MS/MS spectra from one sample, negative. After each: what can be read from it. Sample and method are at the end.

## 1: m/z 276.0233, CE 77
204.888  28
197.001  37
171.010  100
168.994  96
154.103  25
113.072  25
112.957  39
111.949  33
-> No annotation. tR 622 s.

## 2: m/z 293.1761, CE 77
236.106  54 <C13H16O4-•>
223.883  10
221.155  100 <C14H21O2- loss of C3H4O2>
220.147  55 <C14H20O2-•>
55.900  10
-> Ion formula C17H25O4-; adduct and structure open. (p = 1.00). tR 612 s.

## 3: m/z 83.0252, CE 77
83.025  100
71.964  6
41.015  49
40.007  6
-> Ion formula C3H3N2O-; adduct and structure open. (p = 1.00). tR 612 s.
Structure candidates for C3H4N2O [M-H]-, most likely first: 1,3-Dihydroimidazol-2-one, O=c1[nH]cc[nH]1, p=0.28 | 4H-1,3-oxazol-5-imine, N=C1CN=CO1, p=0.05 | Cyanoacetamide, N#CCC(N)=O, p=0.05 | none of these, p=0.62

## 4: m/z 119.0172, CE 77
119.017  100 <precursor>
101.007  7 <C4H5OS- loss of H2O>
76.970  76 <CHO2S- loss of C3H6>
75.049  5
60.975  16 <CHOS- loss of C3H6O>
59.967  11
53.028  5
-> Tentative composition C4H7O2S-. (p = 0.51). tR 606 s.

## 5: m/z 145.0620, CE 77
145.062  64 <precursor>
128.035  22 <C5H6NO3- loss of NH3>
127.051  100 <C5H7N2O2- loss of H2O>
110.004  20
109.041  52 <C5H5N2O- loss of 2 H2O>
84.046  30 <C4H6NO- loss of CH3NO2>
77.028  30
41.999  76 <CNO->
-> Ion formula C5H9N2O3-; adduct and structure open. Likely class: Carboxylic acids and derivatives. (p = 1.00). tR 588 s.

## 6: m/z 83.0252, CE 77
83.025  100 <precursor>
68.002  7 <C2N2O-•>
67.090  5
41.015  45
40.019  5 <C2H2N- loss of HNCO>
40.007  11
-> Likely formula C3H4N2O ([M-H]-, ion C3H3N2O-). (p = 0.98). tR 586 s.
Structure candidates for C3H4N2O [M-H]-, most likely first: N-cyanoacetamide, CC(=O)NC#N, p=0.43 | none of these, p=0.57

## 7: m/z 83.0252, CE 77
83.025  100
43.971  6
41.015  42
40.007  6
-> Ion formula C3H3N2O-; adduct and structure open. (p = 1.00). tR 624 s.
Structure candidates for C3H4N2O [M-H]-, most likely first: 1,3-Dihydroimidazol-2-one, O=c1[nH]cc[nH]1, p=0.28 | Cyanoacetamide, N#CCC(N)=O, p=0.05 | 4H-1,3-oxazol-5-imine, N=C1CN=CO1, p=0.04 | none of these, p=0.63

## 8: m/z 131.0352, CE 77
131.035  34 <precursor>
113.025  8 <C5H5O3- loss of H2O>
87.045  100 <C4H7O2- loss of CO2>
67.937  9
61.989  13
-> Ion formula C5H7O4-; adduct and structure open. (p = 1.00). tR 628 s.

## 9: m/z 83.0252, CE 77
83.025  100 <precursor>
68.002  4 <C2N2O-•>
50.053  3
41.015  33
40.007  6
-> Likely formula C3H4N2O ([M-H]-, ion C3H3N2O-). (p = 0.99). tR 590 s.
Structure candidates for C3H4N2O [M-H]-, most likely first: N-cyanoacetamide, CC(=O)NC#N, p=0.43 | none of these, p=0.57

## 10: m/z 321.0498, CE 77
254.990  10
195.007  22 <C5H8O6P->
125.036  34 <C5H5N2O2->
96.970  27 <H2O4P->
78.959  100 <O3P->
-> Ion formula C10H14N2O8P-; adduct and structure open. (p = 1.00). tR 616 s.

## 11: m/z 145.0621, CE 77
145.062  68 <precursor>
128.036  29 <C5H6NO3- loss of NH3>
127.052  100 <C5H7N2O2- loss of H2O>
109.041  50 <C5H5N2O- loss of 2 H2O>
101.072  15 <C4H9N2O- loss of CO2>
84.046  15 <C4H6NO- loss of CH3NO2>
74.025  17 <C2H4NO2- loss of C3H5NO>
66.054  6
58.030  10 <C2H4NO- loss of C3H5NO2>
41.999  79 <CNO->
-> Ion formula C5H9N2O3-; adduct and structure open. Likely class: Carboxylic acids and derivatives. (p = 1.00). tR 595 s.

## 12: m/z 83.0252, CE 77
83.025  100 <precursor>
79.092  3
68.002  4 <C2N2O-•>
41.999  5 <CNO- loss of C2H3N>
41.015  38
40.007  7
-> Likely formula C3H4N2O ([M-H]-, ion C3H3N2O-). (p = 0.98). tR 594 s.
Structure candidates for C3H4N2O [M-H]-, most likely first: N-cyanoacetamide, CC(=O)NC#N, p=0.43 | none of these, p=0.57

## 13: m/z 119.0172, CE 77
119.017  100 <precursor>
101.007  11 <C4H5OS- loss of H2O>
94.981  8
76.970  64 <CHO2S- loss of C3H6>
60.975  19 <CHOS- loss of C3H6O>
59.967  10
41.907  5
-> Tentative composition C4H7O2S-. Likely class: Sulfonyls. (p = 0.51). tR 595 s.

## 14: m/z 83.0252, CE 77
83.025  100 <precursor>
68.002  9 <C2N2O-•>
41.999  6 <CNO- loss of C2H3N>
41.015  38
40.019  5 <C2H2N- loss of HNCO>
40.007  6
-> Likely formula C3H4N2O ([M-H]-, ion C3H3N2O-). (p = 0.98). tR 616 s.
Structure candidates for C3H4N2O [M-H]-, most likely first: N-cyanoacetamide, CC(=O)NC#N, p=0.31 | none of these, p=0.69

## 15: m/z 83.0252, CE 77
83.025  100 <precursor>
68.002  8 <C2N2O-•>
57.062  5
57.058  7
41.015  42
40.007  8
-> Likely formula C3H4N2O ([M-H]-, ion C3H3N2O-). (p = 0.97). tR 620 s.
Structure candidates for C3H4N2O [M-H]-, most likely first: N-cyanoacetamide, CC(=O)NC#N, p=0.43 | none of these, p=0.57

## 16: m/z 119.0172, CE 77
119.017  100 <precursor>
101.007  9 <C4H5OS- loss of H2O>
84.107  6
76.970  75 <CHO2S- loss of C3H6>
75.042  6
60.975  18 <CHOS- loss of C3H6O>
59.967  12
-> Tentative composition C4H7O2S-. (p = 0.51). tR 599 s.

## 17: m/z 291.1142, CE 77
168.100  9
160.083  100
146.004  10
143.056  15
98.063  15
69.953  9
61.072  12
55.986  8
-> Unknown. tR 612 s.

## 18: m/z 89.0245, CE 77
89.024  100 <precursor>
84.038  10
55.998  9
43.019  51 <C2H3O- loss of CH2O2>
-> Ion formula C3H5O3-; adduct and structure open. (p = 1.00). tR 584 s.

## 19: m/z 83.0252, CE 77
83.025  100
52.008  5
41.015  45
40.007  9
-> Ion formula C3H3N2O-; adduct and structure open. (p = 1.00). tR 597 s.
Structure candidates for C3H4N2O [M-H]-, most likely first: 1,3-Dihydroimidazol-2-one, O=c1[nH]cc[nH]1, p=0.28 | Cyanoacetamide, N#CCC(N)=O, p=0.05 | none of these, p=0.67

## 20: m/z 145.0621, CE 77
145.062  76 <precursor>
128.036  24 <C5H6NO3- loss of NH3>
127.052  100 <C5H7N2O2- loss of H2O>
109.041  29 <C5H5N2O- loss of 2 H2O>
84.046  20 <C4H6NO- loss of CH3NO2>
74.025  14 <C2H4NO2- loss of C3H5NO>
73.900  13
51.956  12
41.999  50
-> Tentative: Glutamine (C5H10N2O3, [M-H]-), NC(=O)CCC(N)C(=O)O, or a close isomer. The isomer Ala-gly (CC(N)C(=O)NCC(=O)O) fits about as well. tR 598 s.

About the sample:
Instrument: Thermo Orbitrap Exploris 240
Preparation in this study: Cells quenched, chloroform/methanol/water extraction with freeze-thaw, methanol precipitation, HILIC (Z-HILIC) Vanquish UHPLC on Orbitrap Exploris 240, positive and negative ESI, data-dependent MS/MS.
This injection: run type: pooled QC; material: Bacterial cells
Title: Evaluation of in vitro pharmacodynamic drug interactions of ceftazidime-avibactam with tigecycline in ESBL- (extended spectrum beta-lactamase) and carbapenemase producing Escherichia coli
